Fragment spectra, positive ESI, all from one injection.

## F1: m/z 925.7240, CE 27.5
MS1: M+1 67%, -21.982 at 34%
(67.0546 6)(C5H7+) (81.0702 9)(C6H9+) (91.9524 7) (95.0858 8)(C7H11+) (351.2301 12)(C22H32NaO2+) (575.5050 16) (597.4875 21) (645.4868 15) (669.4869 20)(C43H66NaO4+) (925.7287 100)(precursor)
Call: C59H98NaO6+; most likely C59H98O6 as [M+Na]+. No structure assigned. Likely class: Glycerolipids. RT = 20.0 min

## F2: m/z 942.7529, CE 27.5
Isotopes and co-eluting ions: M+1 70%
(67.0546 75)(C5H7+) (79.0545 58)(C6H7+) (81.0702 100)(C6H9+) (91.0546 76)(C7H7+) (93.0703 65)(C7H9+) (95.0859 89)(C7H11+) (105.0703 56)(C8H9+) (119.0860 63)(C9H11+) (121.1016 66)(C9H13+) (131.0860 60)(C10H11+)
Call: Composition C61H100NO6+; not identified further. RT = 19.0 min

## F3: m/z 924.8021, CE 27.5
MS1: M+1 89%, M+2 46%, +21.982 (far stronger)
(67.0546 82)(C5H7+) (81.0702 100)(C6H9+) (82.0736 44) (83.0859 46)(C6H11+) (95.0860 100)(C7H11+) (96.0892 44) (97.1016 38)(C7H13+) (109.1017 54)(C8H13+) (577.5118 49)(C36H67NO4+•) (578.5164 68)(C36H68NO4+)
Call: Composition C59H106NO6+; not identified further. RT = 19.9 min

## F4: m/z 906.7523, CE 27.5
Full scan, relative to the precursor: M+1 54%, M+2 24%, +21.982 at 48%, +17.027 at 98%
(67.0546 46)(C5H7+) (81.0701 73)(C6H9+) (83.0859 35)(C6H11+) (93.0701 38)(C7H9+) (95.0859 85)(C7H11+) (97.1016 39)(C7H13+) (109.1015 34)(C8H13+) (121.1014 46)(C9H13+) (135.1172 38)(C10H15+) (561.4878 100)(C36H65O4+)
Call: Ion formula probably C58H100NO6+. RT = 19.6 min

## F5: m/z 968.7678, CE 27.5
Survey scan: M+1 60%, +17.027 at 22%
(67.0547 71)(C5H7+) (81.0701 100)(C6H9+) (91.0546 84)(C7H7+) (93.0702 75)(C7H9+) (95.0859 99)(C7H11+) (117.0702 54)(C9H9+) (119.0859 76)(C9H11+) (121.1019 54)(C9H13+) (131.0860 74)(C10H11+) (339.2906 63)(C21H39O3+)
Call: Composition C63H102NO6+; not identified further. Likely class: Glycerolipids. RT = 19.4 min

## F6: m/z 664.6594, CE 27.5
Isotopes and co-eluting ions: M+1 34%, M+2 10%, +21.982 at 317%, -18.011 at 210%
(91.9496 98) (200.1038 28) (264.2711 87)(C18H34N+) (282.2784 33)(C18H36NO+) (313.0381 28) (372.3649 31) (477.0392 30) (495.2680 42) (496.2726 100) (552.3415 36)
Call: ceramide; Cer 18:1;O2/25:0; C43H85NO3; [M+H]+. RT = 18.5 min

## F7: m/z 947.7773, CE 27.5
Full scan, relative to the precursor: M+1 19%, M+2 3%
(67.0546 76)(C5H7+) (79.0545 34)(C6H7+) (81.0702 100)(C6H9+) (91.0545 36)(C7H7+) (93.0702 46)(C7H9+) (95.0859 89)(C7H11+) (109.1016 38)(C8H13+) (121.1015 36)(C9H13+) (133.1016 35)(C10H13+) (601.5120 37)(C41H65N2O+)
Call: Composition C60H103N2O6+; not identified further. Another ion of the same compound would help confirm this. RT = 19.4 min

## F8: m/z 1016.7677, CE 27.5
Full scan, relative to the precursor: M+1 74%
(79.0544 60)(C6H7+) (81.0702 70)(C6H9+) (91.0545 100)(C7H7+) (93.0702 77)(C7H9+) (95.0857 45)(C7H11+) (105.0703 69)(C8H9+) (117.0704 47)(C9H9+) (119.0859 89)(C9H11+) (131.0858 75)(C10H11+) (133.1017 45)(C10H13+)
Call: Composition C67H102NO6+; not identified further. Likely class: Glycerolipids. RT = 18.6 min

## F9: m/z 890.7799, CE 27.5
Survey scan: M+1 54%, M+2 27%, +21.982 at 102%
(71.0859 57)(C5H11+) (81.0703 74)(C6H9+) (83.0858 39)(C6H11+) (91.9500 52) (95.0860 80)(C7H11+) (109.1016 45)(C8H13+) (279.2324 43)(C18H31O2+) (577.5212 100)(C37H69O4+) (591.4997 40)(C37H67O5+) (617.5125 47)(C39H69O5+)
Call: C55H104NO7+; most likely C55H100O7 as [M+NH4]+. No structure assigned. RT = 19.3 min

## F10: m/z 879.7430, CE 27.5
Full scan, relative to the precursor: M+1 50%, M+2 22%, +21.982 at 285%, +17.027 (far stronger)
(67.0546 55)(C5H7+) (81.0702 82)(C6H9+) (95.0859 100)(C7H11+) (109.1015 54)(C8H13+) (121.1018 52)(C9H13+) (135.1172 43)(C10H15+) (261.2216 56)(C18H29O+) (597.4910 47)(C39H65O4+) (599.5051 44)(C39H67O4+) (879.7482 56)(precursor)
Call: C57H99O6+; most likely C57H98O6 as [M+H]+. No structure assigned. RT = 20.0 min

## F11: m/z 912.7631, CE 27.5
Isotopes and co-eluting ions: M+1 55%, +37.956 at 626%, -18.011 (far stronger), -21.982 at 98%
(67.0545 13)(C5H7+) (69.0703 10)(C5H9+) (81.0701 23)(C6H9+) (91.9515 18) (95.0858 25)(C7H11+) (109.1017 16)(C8H13+) (121.1016 11)(C9H13+) (135.1173 10)(C10H15+) (265.2528 13) (601.5209 100)
Call: Composition C55H103NNaO7+; not identified further. Another ion of the same compound would help confirm this. RT = 19.3 min

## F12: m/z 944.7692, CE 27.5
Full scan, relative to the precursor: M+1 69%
(81.0702 82) (91.0546 75)(C7H7+) (95.0859 77)(C7H11+) (105.0703 75)(C8H9+) (119.0860 75)(C9H11+) (131.0858 57)(C10H11+) (133.1016 69)(C10H13+) (203.1799 65)(C15H23+) (313.2747 100)(C19H37O3+) (623.5033 57)(C41H67O4+)
Call: TG 58:10, C61H98O6, [M+NH4]+ (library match). Only the total of carbons and double bonds is known. RT = 19.8 min

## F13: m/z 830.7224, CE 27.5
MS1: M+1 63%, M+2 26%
(67.0547 29)(C5H7+) (69.0703 24)(C5H9+) (81.0701 59)(C6H9+) (91.9520 100) (95.0859 75)(C7H11+) (109.1016 30)(C8H13+) (123.1173 33)(C9H15+) (184.0742 32) (533.4595 86)(C34H61O4+) (599.5026 23)(C39H67O4+)
Call: [M+NH4]+ of TG 49:4, C52H92O6 (rule-based lipid annotation). Only the total of carbons and double bonds is known. RT = 19.4 min

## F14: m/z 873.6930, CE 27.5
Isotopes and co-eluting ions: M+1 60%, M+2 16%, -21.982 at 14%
(67.0546 6)(C5H7+) (81.0701 9)(C6H9+) (95.0859 9)(C7H11+) (571.4758 6) (573.4927 9)(C37H65O4+) (593.4599 12) (595.4717 14) (597.4920 7)(C39H65O4+) (619.4717 15) (873.6979 100)(precursor)
Call: Ion formula probably C55H94NaO6+. RT = 19.4 min

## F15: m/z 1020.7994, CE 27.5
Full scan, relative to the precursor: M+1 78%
(79.0544 58)(C6H7+) (81.0701 100)(C6H9+) (91.0546 80)(C7H7+) (93.0702 86)(C7H9+) (95.0858 95)(C7H11+) (105.0702 53)(C8H9+) (119.0858 55)(C9H11+) (121.1016 49)(C9H13+) (131.0858 57)(C10H11+) (133.1017 47)(C10H13+)
Call: Composition C67H106NO6+; not identified further. Likely class: Glycerolipids. RT = 19.4 min

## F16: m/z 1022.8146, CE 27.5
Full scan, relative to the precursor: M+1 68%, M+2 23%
(79.0545 70)(C6H7+) (81.0702 100)(C6H9+) (91.0547 63)(C7H7+) (91.9542 63) (93.0704 78)(C7H9+) (95.0858 84)(C7H11+) (105.0702 63)(C8H9+) (109.1017 61)(C8H13+) (121.1016 72)(C9H13+) (131.0861 61)(C10H11+)
Call: Composition C67H108NO6+; not identified further. RT = 19.7 min

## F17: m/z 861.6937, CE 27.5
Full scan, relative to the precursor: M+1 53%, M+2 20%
(81.0702 11)(C6H9+) (83.0857 8)(C6H11+) (91.9515 22) (559.4720 11) (561.4898 10) (581.4529 23)(C36H62NaO4+) (583.4708 11) (597.4921 8)(C39H65O4+) (619.4662 14) (861.6987 100)(precursor)
Call: C54H94NaO6+; most likely C54H94O6 as [M+Na]+. No structure assigned. RT = 19.6 min

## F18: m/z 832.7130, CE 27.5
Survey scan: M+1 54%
(91.9536 13) (174.9389 7) (184.0741 100)(C5H15NO4P+) (249.8639 6) (255.1701 7) (405.7787 6) (482.6779 6)
Call: ether phosphatidylcholine; PC O-40:0; C48H98NO7P; [M+H]+. RT = 19.0 min

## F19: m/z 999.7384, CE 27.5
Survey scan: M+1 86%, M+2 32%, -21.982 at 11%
(81.0704 9)(C6H9+) (93.0704 9)(C7H9+) (95.0862 10)(C7H11+) (351.2318 11) (647.5116 12) (649.5272 9) (669.4893 36) (671.5052 33) (719.5027 12) (999.7461 100)(precursor)
Call: Ion formula probably C65H100NaO6+. RT = 19.4 min

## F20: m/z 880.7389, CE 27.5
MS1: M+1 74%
(67.0546 56)(C5H7+) (81.0702 100)(C6H9+) (91.9485 64) (91.9547 86) (95.0859 79)(C7H11+) (107.0859 51)(C8H11+) (184.0736 78)(C9H12O4+•) (583.4711 81)(C38H63O4+) (585.4891 65)(C38H65O4+) (597.4877 66)(C39H65O4+)
Call: The ion is best explained as C56H98NO6+. RT = 19.0 min

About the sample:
Sample origin: Mus musculus
Mass spectrometer: Thermo Q Exactive Orbitrap
Treatment: vehicle
Medium: control diet
Material: blood plasma
Sample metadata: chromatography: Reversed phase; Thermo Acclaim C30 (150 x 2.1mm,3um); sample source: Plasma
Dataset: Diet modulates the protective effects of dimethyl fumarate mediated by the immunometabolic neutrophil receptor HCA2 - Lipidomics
